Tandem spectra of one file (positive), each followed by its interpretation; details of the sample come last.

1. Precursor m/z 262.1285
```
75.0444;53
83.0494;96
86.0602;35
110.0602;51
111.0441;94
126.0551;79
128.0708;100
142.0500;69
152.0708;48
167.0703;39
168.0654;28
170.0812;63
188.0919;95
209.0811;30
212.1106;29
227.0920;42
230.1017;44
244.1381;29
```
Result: Ion formula C11H20NO6+; adduct and structure open. Estimated probability 0.99. RT = 2.1 min.
Annotated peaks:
- 75.0444 C3H7O2+ loss of C8H13NO4
- 83.0494 C5H7O+ loss of C6H13NO5
- 86.0602 C4H8NO+ loss of C7H12O5
- 110.0602 C6H8NO+ loss of C5H12O5
- 111.0441 C6H7O2+ loss of C5H13NO4
- 126.0551 C6H8NO2+ loss of C5H12O4
- 128.0708 C6H10NO2+ loss of C5H10O4
- 142.0500 C6H8NO3+ loss of C5H12O3
- 152.0708 C8H10NO2+ loss of C3H10O4
- 167.0703 C9H11O3+ loss of C2H9NO3
- 168.0654 C8H10NO3+ loss of C3H10O3
- 170.0812 C8H12NO3+ loss of C3H8O3
- 188.0919 C8H14NO4+ loss of C3H6O2
- 209.0811 C11H13O4+ loss of 2 H2O + NH3
- 227.0920 C11H15O5+ loss of H2O + NH3
- 230.1017 C10H16NO5+ loss of CH4O

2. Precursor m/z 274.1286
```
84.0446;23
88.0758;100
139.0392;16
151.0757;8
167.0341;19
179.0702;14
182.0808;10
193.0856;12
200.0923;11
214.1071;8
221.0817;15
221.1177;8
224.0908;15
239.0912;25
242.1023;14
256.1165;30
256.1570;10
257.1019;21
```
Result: Ion formula C12H20NO6+; adduct and structure open. Estimated probability 0.99. RT = 2.2 min.
Annotated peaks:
- 84.0446 C4H6NO+ loss of C8H14O5
- 88.0758 C4H10NO+ loss of C8H10O5
- 139.0392 C7H7O3+ loss of C5H13NO3
- 151.0757 C9H11O2+ loss of C3H9NO4
- 179.0702 C10H11O3+ loss of C2H9NO3
- 182.0808 C9H12NO3+ loss of C3H8O3
- 193.0856 C11H13O3+ loss of CH7NO3
- 200.0923 C9H14NO4+ loss of C3H6O2
- 214.1071 C10H16NO4+ loss of C2H4O2
- 221.0817 C12H13O4+ loss of 2 H2O + NH3
- 239.0912 C12H15O5+ loss of H2O + NH3
- 242.1023 C11H16NO5+ loss of CH4O
- 257.1019 C12H17O6+ loss of NH3

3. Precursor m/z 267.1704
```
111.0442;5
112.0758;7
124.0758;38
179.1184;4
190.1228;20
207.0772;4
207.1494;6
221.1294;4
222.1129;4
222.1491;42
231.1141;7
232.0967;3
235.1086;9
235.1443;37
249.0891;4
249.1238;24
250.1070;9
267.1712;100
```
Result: Ion formula C14H23N2O3+; adduct and structure open. Estimated probability 0.97. RT = 2.4 min.
Annotated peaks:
- 111.0442 C6H7O2+ loss of C8H16N2O
- 112.0758 C6H10NO+ loss of C8H13NO2
- 124.0758 C7H10NO+ loss of C7H13NO2
- 179.1184 C10H15N2O+ loss of C4H8O2
- 190.1228 C12H16NO+ loss of C2H7NO2
- 207.1494 C12H19N2O+ loss of C2H4O2
- 221.1294 C12H17N2O2+ loss of C2H6O
- 222.1129 C12H16NO3+ loss of C2H7N
- 222.1491 C13H20NO2+ loss of CH3NO
- 235.1443 C13H19N2O2+ loss of CH4O
- 267.1712 C14H23N2O3+ precursor

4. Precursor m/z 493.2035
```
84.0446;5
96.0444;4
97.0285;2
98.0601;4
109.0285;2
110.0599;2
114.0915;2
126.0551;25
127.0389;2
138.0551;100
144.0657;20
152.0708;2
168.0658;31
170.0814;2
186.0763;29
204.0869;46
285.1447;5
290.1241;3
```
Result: Likely formula C20H32N2O12 ([M+H]+, ion C20H33N2O12+). Class: Organooxygen compounds. Estimated probability 0.93. RT = 2.5 min.
Annotated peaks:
- 84.0446 C4H6NO+
- 96.0444 C5H6NO+
- 98.0601 C5H8NO+
- 126.0551 C6H8NO2+
- 138.0551 C7H8NO2+
- 144.0657 C6H10NO3+
- 168.0658 C8H10NO3+
- 186.0763 C8H12NO4+
- 204.0869 C8H14NO5+
- 285.1447 C13H21N2O5+

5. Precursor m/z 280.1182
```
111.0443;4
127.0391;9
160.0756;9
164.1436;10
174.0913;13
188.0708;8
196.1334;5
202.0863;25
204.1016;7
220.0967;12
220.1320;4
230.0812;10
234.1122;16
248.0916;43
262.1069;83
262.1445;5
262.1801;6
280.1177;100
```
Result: Ion formula C14H18NO5+; adduct and structure open. Estimated probability 1.00. RT = 2.5 min.
Annotated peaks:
- 111.0443 C6H7O2+ loss of C8H11NO3
- 127.0391 C6H7O3+ loss of C8H11NO2
- 160.0756 C10H10NO+ loss of C4H8O4
- 164.1436 C11H18N+ loss of C3O5
- 174.0913 C11H12NO+ loss of C3H6O4
- 188.0708 C11H10NO2+ loss of C3H8O3
- 196.1334 C11H18NO2+ loss of C3O3
- 202.0863 C12H12NO2+ loss of C2H6O3
- 204.1016 C12H14NO2+ loss of C2H4O3
- 220.0967 C12H14NO3+ loss of C2H4O2
- 230.0812 C13H12NO3+ loss of CH6O2
- 234.1122 C13H16NO3+ loss of CH2O2
- 248.0916 C13H14NO4+ loss of CH4O
- 262.1069 C14H16NO4+ loss of H2O
- 280.1177 C14H18NO5+ precursor

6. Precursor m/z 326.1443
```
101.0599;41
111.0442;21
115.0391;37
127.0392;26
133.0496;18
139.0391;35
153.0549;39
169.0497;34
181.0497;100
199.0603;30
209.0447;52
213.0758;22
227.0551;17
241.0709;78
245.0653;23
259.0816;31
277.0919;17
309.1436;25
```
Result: Likely formula C12H20O9 ([M+NH4]+, ion C12H24NO9+). Estimated probability 0.97. RT = 2.5 min.
Annotated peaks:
- 101.0599 C5H9O2+
- 111.0442 C6H7O2+
- 115.0391 C5H7O3+
- 127.0392 C6H7O3+ loss of C6H17NO6
- 133.0496 C5H9O4+ loss of C7H15NO5
- 139.0391 C7H7O3+ loss of C5H17NO6
- 153.0549 C8H9O3+ loss of C4H15NO6
- 169.0497 C8H9O4+ loss of C4H15NO5
- 181.0497 C9H9O4+ loss of C3H15NO5
- 199.0603 C9H11O5+ loss of C3H13NO4
- 209.0447 C10H9O5+ loss of C2H15NO4
- 213.0758 C10H13O5+ loss of C2H11NO4
- 227.0551 C10H11O6+ loss of C2H13NO3
- 241.0709 C11H13O6+ loss of CH11NO3
- 245.0653 C10H13O7+ loss of C2H11NO2
- 259.0816 C11H15O7+ loss of CH9NO2
- 277.0919 C11H17O8+ loss of CH7NO

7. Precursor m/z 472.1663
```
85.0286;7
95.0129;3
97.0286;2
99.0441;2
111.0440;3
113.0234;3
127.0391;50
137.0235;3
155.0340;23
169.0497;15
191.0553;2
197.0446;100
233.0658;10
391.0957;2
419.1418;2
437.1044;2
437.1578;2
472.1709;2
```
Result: Likely formula C17H26O14 ([M+NH4]+, ion C17H30NO14+). Estimated probability 0.97. RT = 2.8 min.
Annotated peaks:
- 85.0286 C4H5O2+
- 127.0391 C6H7O3+
- 155.0340 C7H7O4+
- 169.0497 C8H9O4+
- 197.0446 C9H9O5+
- 233.0658 C9H13O7+
- 472.1709 C17H30NO14+ precursor

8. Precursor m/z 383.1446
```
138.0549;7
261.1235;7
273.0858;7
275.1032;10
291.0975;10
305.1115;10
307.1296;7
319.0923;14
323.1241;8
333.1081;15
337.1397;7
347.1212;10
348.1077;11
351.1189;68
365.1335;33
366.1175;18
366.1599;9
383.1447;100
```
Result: Likely formula C17H22N2O8 ([M+H]+, ion C17H23N2O8+). Estimated probability 0.92. RT = 2.9 min.
Annotated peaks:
- 138.0549 C7H8NO2+
- 261.1235 C14H17N2O3+ loss of C3H6O5
- 275.1032 C14H15N2O4+ loss of C3H8O4
- 291.0975 C14H15N2O5+ loss of C3H8O3
- 305.1115 C12H19NO8+•
- 307.1296 C15H19N2O5+ loss of C2H4O3
- 319.0923 C15H15N2O6+ loss of C2H8O2
- 323.1241 C15H19N2O6+ loss of C2H4O2
- 333.1081 C16H17N2O6+ loss of CH6O2
- 337.1397 C16H21N2O6+ loss of CH2O2
- 348.1077 C17H18NO7+ loss of H2O + NH3
- 351.1189 C16H19N2O7+ loss of CH4O
- 366.1175 C17H20NO8+ loss of NH3
- 383.1447 C17H23N2O8+ precursor

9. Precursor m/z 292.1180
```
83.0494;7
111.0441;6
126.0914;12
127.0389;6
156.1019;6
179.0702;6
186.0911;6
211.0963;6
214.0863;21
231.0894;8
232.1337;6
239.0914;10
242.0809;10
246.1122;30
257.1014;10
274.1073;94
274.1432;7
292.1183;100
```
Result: Ion formula C15H18NO5+; adduct and structure open. Estimated probability 1.00. RT = 3.0 min.
Annotated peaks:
- 83.0494 C5H7O+
- 111.0441 C6H7O2+ loss of C9H11NO3
- 126.0914 C7H12NO+ loss of C8H6O4
- 127.0389 C6H7O3+ loss of C9H11NO2
- 156.1019 C8H14NO2+ loss of C7H4O3
- 179.0702 C10H11O3+ loss of C5H7NO2
- 186.0911 C12H12NO+ loss of C3H6O4
- 211.0963 C11H15O4+ loss of C4H3NO
- 214.0863 C13H12NO2+ loss of C2H6O3
- 239.0914 C12H15O5+ loss of C3H3N
- 242.0809 C14H12NO3+ loss of CH6O2
- 246.1122 C14H16NO3+ loss of CH2O2
- 274.1073 C15H16NO4+ loss of H2O
- 292.1183 C15H18NO5+ precursor

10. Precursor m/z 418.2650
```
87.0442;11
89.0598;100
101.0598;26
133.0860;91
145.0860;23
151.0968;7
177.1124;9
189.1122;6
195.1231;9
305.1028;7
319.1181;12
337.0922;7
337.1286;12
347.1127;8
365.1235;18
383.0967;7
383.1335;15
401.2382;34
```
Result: Likely formula C17H36O10 ([M+NH4]+, ion C17H40NO10+). Estimated probability 0.99. RT = 3.2 min.
Annotated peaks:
- 87.0442 C4H7O2+
- 89.0598 C4H9O2+
- 101.0598 C5H9O2+
- 133.0860 C6H13O3+
- 145.0860 C7H13O3+
- 151.0968 C6H15O4+
- 177.1124 C8H17O4+
- 189.1122 C9H17O4+
- 195.1231 C8H19O5+
- 401.2382 C17H37O10+ loss of NH3

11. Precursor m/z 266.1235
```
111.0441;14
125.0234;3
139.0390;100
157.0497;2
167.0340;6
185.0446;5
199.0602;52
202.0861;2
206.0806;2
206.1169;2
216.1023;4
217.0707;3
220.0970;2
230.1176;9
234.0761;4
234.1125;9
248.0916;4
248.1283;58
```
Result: Likely formula C10H16O7 ([M+NH4]+, ion C10H20NO7+). Estimated probability 0.96. RT = 3.4 min.
Annotated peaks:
- 111.0441 C6H7O2+ loss of C4H13NO5
- 139.0390 C7H7O3+ loss of C3H13NO4
- 167.0340 C8H7O4+ loss of C2H13NO3
- 185.0446 C8H9O5+ loss of C2H11NO2
- 199.0602 C9H11O5+ loss of CH9NO2

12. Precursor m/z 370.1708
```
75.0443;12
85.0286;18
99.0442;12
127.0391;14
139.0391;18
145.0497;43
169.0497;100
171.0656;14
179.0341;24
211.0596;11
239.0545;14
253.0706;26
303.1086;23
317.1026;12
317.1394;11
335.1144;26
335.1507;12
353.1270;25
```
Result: Likely formula C14H24O10 ([M+NH4]+, ion C14H28NO10+). Estimated probability 0.90. RT = 3.5 min.
Annotated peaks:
- 75.0443 C3H7O2+
- 85.0286 C4H5O2+
- 99.0442 C5H7O2+
- 127.0391 C6H7O3+
- 139.0391 C7H7O3+
- 145.0497 C6H9O4+
- 169.0497 C8H9O4+
- 171.0656 C8H11O4+ loss of C6H17NO6
- 179.0341 C9H7O4+ loss of C5H21NO6
- 239.0545 C11H11O6+ loss of C3H17NO4
- 253.0706 C12H13O6+ loss of C2H15NO4
- 303.1086 C13H19O8+ loss of CH9NO2

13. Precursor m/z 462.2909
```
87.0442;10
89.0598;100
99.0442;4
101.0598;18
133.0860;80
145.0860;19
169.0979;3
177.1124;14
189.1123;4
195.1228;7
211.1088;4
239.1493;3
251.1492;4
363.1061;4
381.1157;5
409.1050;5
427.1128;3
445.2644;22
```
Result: Likely formula C19H40O11 ([M+NH4]+, ion C19H44NO11+). Estimated probability 0.99. RT = 3.5 min.
Annotated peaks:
- 87.0442 C4H7O2+
- 89.0598 C4H9O2+
- 99.0442 C5H7O2+
- 101.0598 C5H9O2+
- 133.0860 C6H13O3+
- 145.0860 C7H13O3+
- 177.1124 C8H17O4+
- 189.1123 C9H17O4+
- 195.1228 C8H19O5+
- 445.2644 C19H41O11+ loss of NH3

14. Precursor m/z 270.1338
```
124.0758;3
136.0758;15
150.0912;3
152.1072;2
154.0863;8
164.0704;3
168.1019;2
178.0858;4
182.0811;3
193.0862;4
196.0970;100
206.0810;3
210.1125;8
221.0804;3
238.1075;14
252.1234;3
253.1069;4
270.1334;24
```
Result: Ion formula C13H20NO5+; adduct and structure open. Estimated probability 1.00. RT = 5.1 min.
Annotated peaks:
- 136.0758 C8H10NO+ loss of C5H10O4
- 154.0863 C8H12NO2+ loss of C5H8O3
- 196.0970 C10H14NO3+ loss of C3H6O2
- 210.1125 C11H16NO3+ loss of C2H4O2
- 238.1075 C12H16NO4+ loss of CH4O
- 270.1334 C13H20NO5+ precursor

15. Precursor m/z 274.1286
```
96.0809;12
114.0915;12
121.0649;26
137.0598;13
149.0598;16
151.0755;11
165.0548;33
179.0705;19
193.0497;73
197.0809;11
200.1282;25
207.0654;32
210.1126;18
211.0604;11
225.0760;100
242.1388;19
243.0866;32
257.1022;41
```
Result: Ion formula C12H20NO6+; adduct and structure open. Estimated probability 1.00. RT = 5.5 min.
Annotated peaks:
- 121.0649 C8H9O+ loss of C4H11NO5
- 137.0598 C8H9O2+ loss of C4H11NO4
- 149.0598 C9H9O2+ loss of C3H11NO4
- 151.0755 C9H11O2+ loss of C3H9NO4
- 165.0548 C9H9O3+ loss of C3H11NO3
- 179.0705 C10H11O3+ loss of C2H9NO3
- 193.0497 C10H9O4+ loss of C2H11NO2
- 197.0809 C10H13O4+ loss of C2H7NO2
- 200.1282 C10H18NO3+ loss of C2H2O3
- 207.0654 C11H11O4+ loss of CH9NO2
- 210.1126 C11H16NO3+ loss of CH2O2 + H2O
- 211.0604 C10H11O5+ loss of C2H9NO
- 225.0760 C11H13O5+ loss of CH7NO
- 243.0866 C11H15O6+ loss of CH5N
- 257.1022 C12H17O6+ loss of NH3

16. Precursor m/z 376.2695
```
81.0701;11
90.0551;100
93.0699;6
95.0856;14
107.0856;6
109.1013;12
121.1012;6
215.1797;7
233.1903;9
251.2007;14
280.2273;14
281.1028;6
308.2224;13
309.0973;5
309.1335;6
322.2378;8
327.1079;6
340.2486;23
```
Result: Likely formula C19H37NO6 ([M+H]+, ion C19H38NO6+). Class: Carboxylic acids and derivatives. Estimated probability 0.96. RT = 5.9 min.
Annotated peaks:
- 81.0701 C6H9+
- 90.0551 C3H8NO2+
- 93.0699 C7H9+
- 95.0856 C7H11+
- 107.0856 C8H11+
- 109.1013 C8H13+
- 121.1012 C9H13+
- 215.1797 C16H23+ loss of C3H15NO6
- 233.1903 C16H25O+ loss of C3H13NO5
- 251.2007 C16H27O2+ loss of C3H11NO4
- 280.2273 C17H30NO2+ loss of C2H8O4
- 308.2224 C18H30NO3+ loss of CH8O3
- 322.2378 C19H32NO3+ loss of 3 H2O
- 340.2486 C19H34NO4+ loss of 2 H2O

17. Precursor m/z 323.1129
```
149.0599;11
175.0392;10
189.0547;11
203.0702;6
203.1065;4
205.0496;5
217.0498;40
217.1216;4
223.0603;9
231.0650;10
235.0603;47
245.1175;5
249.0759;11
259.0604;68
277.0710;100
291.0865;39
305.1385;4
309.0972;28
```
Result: Ion formula C16H19O7+; adduct and structure open. Estimated probability 1.00. RT = 6.3 min.
Annotated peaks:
- 149.0599 C9H9O2+ loss of C7H10O5
- 175.0392 C10H7O3+ loss of C6H12O4
- 189.0547 C11H9O3+ loss of C5H10O4
- 203.0702 C12H11O3+ loss of C4H8O4
- 203.1065 C13H15O2+ loss of C3H4O5
- 205.0496 C11H9O4+ loss of C5H10O3
- 217.0498 C12H9O4+ loss of C4H10O3
- 223.0603 C11H11O5+ loss of C5H8O2
- 231.0650 C13H11O4+ loss of C3H8O3
- 235.0603 C12H11O5+ loss of C4H8O2
- 245.1175 C15H17O3+ loss of CH2O4
- 249.0759 C13H13O5+ loss of C3H6O2
- 259.0604 C14H11O5+ loss of C2H8O2
- 277.0710 C14H13O6+ loss of C2H6O
- 291.0865 C15H15O6+ loss of CH4O
- 309.0972 C15H17O7+ loss of CH2

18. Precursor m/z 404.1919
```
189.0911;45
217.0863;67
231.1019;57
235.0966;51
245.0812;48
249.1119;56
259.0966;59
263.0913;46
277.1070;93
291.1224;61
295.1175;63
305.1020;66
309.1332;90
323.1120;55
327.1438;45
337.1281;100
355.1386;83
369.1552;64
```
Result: Likely formula C18H26O9 ([M+NH4]+, ion C18H30NO9+). Estimated probability 0.97. RT = 6.3 min.
Annotated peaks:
- 189.0911 C12H13O2+
- 217.0863 C13H13O3+ loss of C5H17NO6
- 259.0966 C15H15O4+ loss of C3H15NO5
- 277.1070 C15H17O5+ loss of C3H13NO4
- 291.1224 C16H19O5+ loss of C2H11NO4
- 295.1175 C15H19O6+ loss of C3H11NO3
- 305.1020 C16H17O6+ loss of C2H13NO3
- 309.1332 C16H21O6+ loss of C2H9NO3
- 323.1120 C16H19O7+ loss of C2H11NO2
- 327.1438 C16H23O7+ loss of C2H7NO2
- 337.1281 C17H21O7+ loss of CH9NO2
- 355.1386 C17H23O8+ loss of CH7NO
- 369.1552 C18H25O8+ loss of H2O + NH3

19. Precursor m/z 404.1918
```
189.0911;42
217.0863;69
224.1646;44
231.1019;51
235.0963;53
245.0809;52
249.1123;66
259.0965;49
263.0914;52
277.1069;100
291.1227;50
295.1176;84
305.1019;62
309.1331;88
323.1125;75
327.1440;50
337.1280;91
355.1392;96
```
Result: Ion formula C18H30NO9+; adduct and structure open. Estimated probability 0.99. RT = 6.8 min.
Annotated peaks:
- 189.0911 C12H13O2+
- 217.0863 C13H13O3+ loss of C5H17NO6
- 224.1646 C13H22NO2+ loss of C5H8O7
- 259.0965 C15H15O4+ loss of C3H15NO5
- 277.1069 C15H17O5+ loss of C3H13NO4
- 291.1227 C16H19O5+ loss of C2H11NO4
- 295.1176 C15H19O6+ loss of C3H11NO3
- 305.1019 C16H17O6+ loss of C2H13NO3
- 309.1331 C16H21O6+ loss of C2H9NO3
- 323.1125 C16H19O7+ loss of C2H11NO2
- 327.1440 C16H23O7+ loss of C2H7NO2
- 337.1280 C17H21O7+ loss of CH9NO2
- 355.1392 C17H23O8+ loss of CH7NO

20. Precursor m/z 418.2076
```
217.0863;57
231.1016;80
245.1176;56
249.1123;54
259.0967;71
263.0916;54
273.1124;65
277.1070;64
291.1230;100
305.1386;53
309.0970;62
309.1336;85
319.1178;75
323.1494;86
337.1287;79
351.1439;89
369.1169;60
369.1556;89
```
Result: Likely formula C19H28O9 ([M+NH4]+, ion C19H32NO9+). Estimated probability 0.97. RT = 7.1 min.
Annotated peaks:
- 217.0863 C13H13O3+
- 273.1124 C16H17O4+ loss of C3H15NO5
- 291.1230 C16H19O5+ loss of C3H13NO4
- 305.1386 C17H21O5+ loss of C2H11NO4
- 309.1336 C16H21O6+ loss of C3H11NO3
- 319.1178 C17H19O6+ loss of C2H13NO3
- 323.1494 C17H23O6+ loss of C2H9NO3
- 337.1287 C17H21O7+ loss of C2H11NO2
- 351.1439 C18H23O7+ loss of CH9NO2
- 369.1556 C18H25O8+ loss of CH7NO

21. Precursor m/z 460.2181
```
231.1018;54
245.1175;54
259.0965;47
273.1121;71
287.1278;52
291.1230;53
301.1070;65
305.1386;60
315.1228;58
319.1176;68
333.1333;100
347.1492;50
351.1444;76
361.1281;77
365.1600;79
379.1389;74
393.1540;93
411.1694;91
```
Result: Likely formula C21H30O10 ([M+NH4]+, ion C21H34NO10+). Estimated probability 0.91. RT = 7.3 min.
Annotated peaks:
- 231.1018 C14H15O3+
- 245.1175 C15H17O3+
- 315.1228 C18H19O5+ loss of C3H15NO5
- 333.1333 C18H21O6+ loss of C3H13NO4
- 347.1492 C19H23O6+ loss of C2H11NO4
- 351.1444 C18H23O7+ loss of C3H11NO3
- 361.1281 C19H21O7+ loss of C2H13NO3
- 365.1600 C19H25O7+ loss of C2H9NO3
- 379.1389 C19H23O8+ loss of C2H11NO2
- 393.1540 C20H25O8+ loss of CH9NO2

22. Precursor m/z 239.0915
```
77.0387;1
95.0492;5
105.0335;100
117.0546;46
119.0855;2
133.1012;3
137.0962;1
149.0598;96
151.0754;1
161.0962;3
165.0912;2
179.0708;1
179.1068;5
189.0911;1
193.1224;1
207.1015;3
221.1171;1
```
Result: Ion formula C12H15O5+; adduct and structure open. Class: Benzene and substituted derivatives. Estimated probability 1.00. RT = 7.6 min.
Annotated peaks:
- 95.0492 C6H7O+ loss of C6H8O4
- 105.0335 C7H5O+ loss of C5H10O4
- 117.0546 C5H9O3+ loss of C7H6O2
- 149.0598 C9H9O2+ loss of C3H6O3

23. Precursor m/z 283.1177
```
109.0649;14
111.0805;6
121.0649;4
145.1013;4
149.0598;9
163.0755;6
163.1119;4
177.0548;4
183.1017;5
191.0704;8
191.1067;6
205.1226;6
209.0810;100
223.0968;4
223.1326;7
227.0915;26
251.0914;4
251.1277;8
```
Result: Likely formula C14H18O6 ([M+H]+, ion C14H19O6+). Estimated probability 0.98. RT = 7.9 min.
Annotated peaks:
- 109.0649 C7H9O+ loss of C7H10O5
- 111.0805 C7H11O+ loss of C7H8O5
- 145.1013 C11H13+ loss of C3H6O6
- 149.0598 C9H9O2+ loss of C5H10O4
- 163.0755 C10H11O2+ loss of C4H8O4
- 177.0548 C10H9O3+ loss of C4H10O3
- 183.1017 C10H15O3+ loss of C4H4O3
- 191.0704 C11H11O3+ loss of C3H8O3
- 191.1067 C12H15O2+ loss of C2H4O4
- 205.1226 C13H17O2+ loss of CH2O4
- 209.0810 C11H13O4+ loss of C3H6O2
- 227.0915 C11H15O5+ loss of C3H4O
- 251.0914 C13H15O5+ loss of CH4O

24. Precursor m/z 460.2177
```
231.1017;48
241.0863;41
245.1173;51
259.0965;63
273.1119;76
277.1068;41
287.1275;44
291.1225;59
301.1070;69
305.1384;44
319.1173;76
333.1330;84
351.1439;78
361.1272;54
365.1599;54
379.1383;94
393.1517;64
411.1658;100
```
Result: Likely formula C21H30O10 ([M+NH4]+, ion C21H34NO10+). Estimated probability 0.90. RT = 8.1 min.
Annotated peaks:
- 231.1017 C14H15O3+
- 241.0863 C15H13O3+
- 245.1173 C15H17O3+
- 333.1330 C18H21O6+ loss of C3H13NO4
- 351.1439 C18H23O7+ loss of C3H11NO3
- 365.1599 C19H25O7+ loss of C2H9NO3
- 379.1383 C19H23O8+ loss of C2H11NO2
- 411.1658 C20H27O9+ loss of CH7NO

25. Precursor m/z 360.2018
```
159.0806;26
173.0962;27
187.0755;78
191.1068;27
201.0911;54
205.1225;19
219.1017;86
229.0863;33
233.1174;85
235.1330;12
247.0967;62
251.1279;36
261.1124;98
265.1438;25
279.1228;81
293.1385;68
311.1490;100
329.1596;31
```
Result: Likely formula C17H26O7 ([M+NH4]+, ion C17H30NO7+). Estimated probability 0.98. RT = 8.4 min.
Annotated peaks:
- 159.0806 C11H11O+
- 173.0962 C12H13O+ loss of C5H17NO6
- 187.0755 C12H11O2+ loss of C5H19NO5
- 191.1068 C12H15O2+ loss of C5H15NO5
- 229.0863 C14H13O3+ loss of C3H17NO4
- 233.1174 C14H17O3+ loss of C3H13NO4
- 235.1330 C14H19O3+ loss of C3H11NO4
- 247.0967 C14H15O4+ loss of C3H15NO3
- 251.1279 C14H19O4+ loss of C3H11NO3
- 261.1124 C15H17O4+ loss of C2H13NO3
- 265.1438 C15H21O4+ loss of C2H9NO3
- 279.1228 C15H19O5+ loss of C2H11NO2
- 293.1385 C16H21O5+ loss of CH9NO2
- 311.1490 C16H23O6+ loss of CH7NO
- 329.1596 C16H25O7+ loss of CH5N

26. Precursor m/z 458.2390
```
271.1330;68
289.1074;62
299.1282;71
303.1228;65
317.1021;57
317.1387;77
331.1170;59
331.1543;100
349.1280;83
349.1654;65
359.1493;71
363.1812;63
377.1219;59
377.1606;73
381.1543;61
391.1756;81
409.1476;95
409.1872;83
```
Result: Likely formula C22H32O9 ([M+NH4]+, ion C22H36NO9+). Estimated probability 0.96. RT = 8.5 min.
Annotated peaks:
- 331.1543 C19H23O5+ loss of C3H13NO4
- 349.1654 C19H25O6+ loss of C3H11NO3
- 359.1493 C20H23O6+ loss of C2H13NO3
- 363.1812 C20H27O6+ loss of C2H9NO3
- 377.1606 C20H25O7+ loss of C2H11NO2
- 381.1543 C19H25O8+ loss of C3H11NO
- 391.1756 C21H27O7+ loss of CH9NO2
- 409.1872 C21H29O8+ loss of CH7NO

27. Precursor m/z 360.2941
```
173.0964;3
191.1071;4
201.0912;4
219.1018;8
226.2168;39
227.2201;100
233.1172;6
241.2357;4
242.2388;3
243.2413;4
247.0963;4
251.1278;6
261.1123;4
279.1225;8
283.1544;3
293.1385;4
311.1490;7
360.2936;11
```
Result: No confident match or formula. RT = 8.5 min

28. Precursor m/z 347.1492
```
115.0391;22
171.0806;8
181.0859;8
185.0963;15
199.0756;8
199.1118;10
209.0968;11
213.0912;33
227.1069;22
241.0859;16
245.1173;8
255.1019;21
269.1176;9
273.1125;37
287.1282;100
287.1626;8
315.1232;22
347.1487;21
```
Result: Best ion formula, uncertain: C19H23O6+. Estimated probability 0.75. RT = 8.7 min.
Annotated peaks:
- 115.0391 C5H7O3+
- 171.0806 C12H11O+ loss of C7H12O5
- 181.0859 C10H13O3+ loss of C9H10O3
- 185.0963 C13H13O+ loss of C6H10O5
- 199.0756 C13H11O2+ loss of C6H12O4
- 199.1118 C14H15O+ loss of C5H8O5
- 209.0968 C15H13O+ loss of C4H10O5
- 213.0912 C14H13O2+ loss of C5H10O4
- 227.1069 C15H15O2+ loss of C4H8O4
- 241.0859 C15H13O3+ loss of C4H10O3
- 245.1173 C15H17O3+ loss of C4H6O3
- 255.1019 C16H15O3+ loss of C3H8O3
- 269.1176 C17H17O3+ loss of C2H6O3
- 273.1125 C16H17O4+ loss of C3H6O2
- 287.1282 C17H19O4+ loss of C2H4O2
- 315.1232 C18H19O5+ loss of CH4O
- 347.1487 C19H23O6+ precursor

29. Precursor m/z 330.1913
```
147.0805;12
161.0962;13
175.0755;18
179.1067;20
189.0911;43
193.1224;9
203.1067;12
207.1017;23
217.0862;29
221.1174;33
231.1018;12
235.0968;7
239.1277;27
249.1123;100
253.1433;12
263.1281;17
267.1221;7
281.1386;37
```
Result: Likely formula C16H24O6 ([M+NH4]+, ion C16H28NO6+). Estimated probability 1.00. RT = 9.1 min.
Annotated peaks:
- 147.0805 C10H11O+ loss of C6H17NO5
- 161.0962 C11H13O+ loss of C5H15NO5
- 175.0755 C11H11O2+ loss of C5H17NO4
- 179.1067 C11H15O2+ loss of C5H13NO4
- 193.1224 C12H17O2+ loss of C4H11NO4
- 203.1067 C13H15O2+ loss of C3H13NO4
- 217.0862 C13H13O3+ loss of C3H15NO3
- 221.1174 C13H17O3+ loss of C3H11NO3
- 231.1018 C14H15O3+ loss of C2H13NO3
- 235.0968 C13H15O4+ loss of C3H13NO2
- 239.1277 C13H19O4+ loss of C3H9NO2
- 249.1123 C14H17O4+ loss of C2H11NO2
- 253.1433 C14H21O4+ loss of C2H7NO2
- 263.1281 C15H19O4+ loss of CH9NO2
- 267.1221 C14H19O5+ loss of C2H9NO
- 281.1386 C15H21O5+ loss of CH7NO

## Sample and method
Source given for the study: Ocean Environmental Samples
MS platform: Q Exactive
Method: Q Exactive
Data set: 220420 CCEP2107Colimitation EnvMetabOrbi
